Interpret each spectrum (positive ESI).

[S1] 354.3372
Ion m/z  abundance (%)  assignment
57.0704  24  C4H9+
69.0702  15  C5H9+
71.0859  28  C5H11+
81.0700  14  C6H9+
83.0858  37  C6H11+
95.0161  33
95.0856  28  C7H11+
97.1014  34  C7H13+
103.0753  100  C5H11O2+
117.0729  26
Assignment: Composition C22H44NO2+; not identified further. Estimated probability 0.99. RT = 10.8 min

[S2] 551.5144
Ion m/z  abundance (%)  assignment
57.0704  8  C4H9+
281.2944  34  C18H37N2+
282.2789  97  C18H36NO+
295.2743  58  C18H35N2O+
296.2572  100  C18H34NO2+
298.3470  9  C20H44N+
299.3051  13  C18H39N2O+
313.2855  11  C18H37N2O2+
424.3770  7  C26H50NO3+ loss of C8H17N
431.9533  7
Assignment: Best ion formula, uncertain: C34H67N2O3+. Estimated probability 0.84. RT = 11.3 min

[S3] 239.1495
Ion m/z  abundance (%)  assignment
57.0704  8  C4H9+ loss of C6H14O6
71.0859  8  C5H11+ loss of C5H12O6
81.0699  11  C6H9+ loss of C4H14O6
83.0857  7  C6H11+ loss of C4H12O6
89.0599  100  C4H9O2+ loss of C6H14O4
95.0857  21  C7H11+ loss of C3H12O6
97.1013  6  C7H13+ loss of C3H10O6
109.1015  10  C8H13+ loss of C2H10O6
133.0857  28  C6H13O3+ loss of C4H10O3
137.0961  7  C9H13O+ loss of CH10O5
Assignment: Composition C10H23O6+; not identified further. Estimated probability 0.98. RT = 2.6 min.
Possible structures for C10H22O6 [M+H]+ (probability): 0.30 pentaethylene glycol, OCCOCCOCCOCCOCCO | 0.70 not listed

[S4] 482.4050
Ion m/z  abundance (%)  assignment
57.0704  36  C4H9+
71.0859  40  C5H11+
81.0699  7  C6H9+
85.1015  44  C6H13+
87.0442  7  C4H7O2+
89.0598  100
133.0860  62
177.1120  10
190.9960  7
465.3765  11
Assignment: C25H56NO7+; most likely C25H52O7 as [M+NH4]+. No structure assigned. Class: Organooxygen compounds. Estimated probability 0.97. RT = 2.7 min.
Possible structures for C25H52O7 [M+NH4]+ (probability): 0.30 CCCCCCCCCCCCCOCCOCCOCCOCCOCCOCCO | 0.11 CC(C)CCCCCCCCCCOCCOCCOCCOCCOCCOCCO | 0.59 not listed

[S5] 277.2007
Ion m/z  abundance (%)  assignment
57.0704  28  C4H9+
59.0496  100  C3H7O+
59.9911  5
67.0546  4  C5H7+
81.0699  5  C6H9+ loss of C8H20O5
87.0441  8  C4H7O2+ loss of C10H22O3
89.0597  8  C4H9O2+ loss of C10H20O3
91.0540  5  C7H7+ loss of C7H22O5
109.1012  4  C8H13+ loss of C6H16O5
241.1372  5
Assignment: C14H29O5+; most likely C14H28O5 as [M+H]+. No structure assigned. Estimated probability 0.95. RT = 2.5 min

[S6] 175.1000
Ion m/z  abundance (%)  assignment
93.0453  6  C5H5N2+ loss of C4H6N2
132.0813  6
133.0763  12  C8H9N2+ loss of CH2N2
134.0716  26  C7H8N3+ loss of C2H3N
135.0563  6
135.0668  6  C6H7N4+ loss of C3H4
135.0929  5
148.0871  7  C8H10N3+ loss of HCN
158.0716  10  C9H8N3+ loss of NH3
175.0987  100  C9H11N4+ precursor
Assignment: Composition C9H11N4+; not identified further. Estimated probability 0.91. RT = 5.4 min

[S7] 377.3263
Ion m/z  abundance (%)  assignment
57.0704  100  C4H9+
69.0702  3
71.0859  36  C5H11+
85.1013  18  C6H13+
89.0598  76
100.0755  8
133.0858  29
156.1384  53
157.1419  3
195.1223  21  C8H19O5+ loss of C13H26
Assignment: C21H45O5+; most likely C21H44O5 as [M+H]+. No structure assigned. Class: Organooxygen compounds. Estimated probability 0.98. RT = 2.7 min.
Possible structures for C21H44O5 [M+H]+ (probability): 0.48 2-[2-[2-(2-tridecoxyethoxy)ethoxy]ethoxy]ethanol, CCCCCCCCCCCCCOCCOCCOCCOCCO | 0.52 not listed

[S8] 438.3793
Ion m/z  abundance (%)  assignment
57.0704  28  C4H9+
71.0859  33  C5H11+
85.1012  21  C6H13+
89.0598  100
131.9612  6
133.0859  44
177.1110  6
195.1240  6
239.1489  30  C10H23O6+ loss of C13H29N
300.2448  6
Assignment: C23H52NO6+; most likely C23H48O6 as [M+NH4]+. No structure assigned. Class: Organooxygen compounds. Estimated probability 0.97. RT = 2.7 min.
Possible structures for C23H48O6 [M+NH4]+ (probability): 0.30 2-[2-[2-[2-(2-tridecoxyethoxy)ethoxy]ethoxy]ethoxy]ethanol, CCCCCCCCCCCCCOCCOCCOCCOCCOCCO | 0.70 not listed

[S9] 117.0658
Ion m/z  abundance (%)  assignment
56.0500  100  C3H6N+ loss of CH3NO2
58.0656  10  C3H8N+ loss of CHNO2
59.0734  13
74.0967  66
75.0555  8  C2H7N2O+ loss of C2H2O
75.0999  6
76.0396  37  C2H6NO2+ loss of C2H3N
85.0398  92  C3H5N2O+ loss of CH4O
90.0106  5
117.0658  52  C4H9N2O2+ precursor
Assignment: Composition C4H9N2O2+; not identified further. Estimated probability 1.00. RT = 5.8 min

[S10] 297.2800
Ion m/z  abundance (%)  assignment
57.0704  81  C4H9+
60.0448  98
69.0702  85  C5H9+
81.0701  40  C6H9+
85.1012  42  C6H13+
95.0855  100  C7H11+
97.1011  46  C7H13+
109.1011  37  C8H13+ loss of C11H24O2
256.2628  85
283.0302  42
Assignment: Composition C19H37O2+; not identified further. Estimated probability 1.00. RT = 2.8 min

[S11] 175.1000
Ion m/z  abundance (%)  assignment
59.0495  5
62.0653  5
93.0448  8  C5H5N2+ loss of C4H6N2
132.0811  10
133.0762  10  C8H9N2+ loss of CH2N2
134.0716  24  C7H8N3+ loss of C2H3N
135.0559  6
148.0871  10  C8H10N3+ loss of HCN
158.0719  11  C9H8N3+ loss of NH3
175.0982  100  C9H11N4+ precursor
Assignment: Composition C9H11N4+; not identified further. Estimated probability 0.91. RT = 13.4 min

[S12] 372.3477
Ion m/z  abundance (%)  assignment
57.0703  11  C4H9+
69.0702  11  C5H9+
71.0859  10  C5H11+
73.0471  33
89.0597  10
91.0574  70
268.2633  13  C17H34NO+ loss of C5H12O2
283.2630  100  C18H35O2+ loss of C4H11NO
286.0094  22
372.3482  13  C22H46NO3+ precursor
Assignment: Composition C22H46NO3+; not identified further. Estimated probability 0.92. RT = 10.6 min

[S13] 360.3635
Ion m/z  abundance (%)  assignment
57.0705  7  C4H9+
58.0656  14  C3H8N+
59.0285  5
81.0360  6
86.9462  6
91.0542  54  C7H7+
268.3000  13  C18H38N+ loss of C7H8
360.3633  100  C25H46N+ precursor
Assignment: Cetalkonium, CCCCCCCCCCCCCCCC[N+](C)(C)Cc1ccccc1 or a close isomer (C25H46N, [M]+). Class: Benzene and substituted derivatives. Estimated probability 0.95. RT = 10.6 min.
Possible structures for C25H46N [M]+ (probability): 0.95 Cetalkonium, CCCCCCCCCCCCCCCC[N+](C)(C)Cc1ccccc1 | 0.05 not listed

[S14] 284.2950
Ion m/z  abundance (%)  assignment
57.0704  15  C4H9+
60.0448  17  C2H6NO+
60.0813  11  C3H10N+
67.9144  7
71.0858  14  C5H11+
104.9716  9
172.1695  54  C10H22NO+ loss of C8H16
233.8984  9
284.2946  100  C18H38NO+ precursor
Assignment: C18H38NO+; most likely C18H37NO as [M+H]+. No structure assigned. Class: Carboxylic acids and derivatives. Estimated probability 0.91. RT = 10.8 min

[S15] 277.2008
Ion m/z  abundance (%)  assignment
57.0704  22  C4H9+
59.0496  100  C3H7O+
87.0440  8  C4H7O2+ loss of C10H22O3
90.9768  4
93.0698  4  C7H9+ loss of C7H20O5
115.1120  7  C7H15O+ loss of C7H14O4
145.9243  4
Assignment: C14H29O5+; most likely C14H28O5 as [M+H]+. No structure assigned. Estimated probability 0.98. RT = 10.5 min

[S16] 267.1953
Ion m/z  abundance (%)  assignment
57.0704  24  C4H9+
69.0703  28  C5H9+ loss of C11H18O3
81.0701  14  C6H9+ loss of C10H18O3
83.0858  28  C6H11+ loss of C10H16O3
91.0543  100  C7H7+ loss of C9H20O3
95.0856  15  C7H11+ loss of C9H16O3
226.1226  50
226.2540  24
249.1851  35  C16H25O2+ loss of H2O
267.1978  49  C16H27O3+ precursor
Assignment: Composition C16H27O3+; not identified further. Estimated probability 0.96. RT = 2.4 min.
Possible structures for C16H26O3 [M+H]+ (probability): 0.09 3-[(E)-dodec-1-enyl]oxolane-2,5-dione, CCCCCCCCCCC=CC1CC(=O)OC1=O | 0.04 3,4-Dimethyl-5-propyl-2-furanheptanoic acid, CCCc1oc(CCCCCCC(=O)O)c(C)c1C | 0.04 CCCCCCCCCCC(=O)OCc1ccco1 (in silico) | 0.83 not listed

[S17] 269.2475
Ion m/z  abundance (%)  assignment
69.0703  71  C5H9+
81.0702  27  C6H9+ loss of C11H24O2
83.0857  30  C6H11+ loss of C11H22O2
95.0855  41  C7H11+ loss of C10H22O2
97.1013  23  C7H13+ loss of C10H20O2
109.1013  100  C8H13+ loss of C9H20O2
111.1168  24  C8H15+ loss of C9H18O2
123.1168  60  C9H15+ loss of C8H18O2
135.1171  24  C10H15+ loss of C7H18O2
137.1326  32  C10H17+ loss of C7H16O2
Assignment: C17H33O2+; most likely C17H32O2 as [M+H]+. No structure assigned. Estimated probability 0.86. RT = 2.6 min.
Possible structures for C17H32O2 [M+H]+ (probability): 0.16 CC(O)CC1C(C)(O)CCC2C(C)(C)CCCC21C | 0.84 not listed

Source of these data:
Acquired on: Q Exactive
Sample: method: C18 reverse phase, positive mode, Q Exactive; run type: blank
Title: ONR Primary - Stool
Keywords: sleep, GNPS, ONR, Stool, Metabolomics
Repository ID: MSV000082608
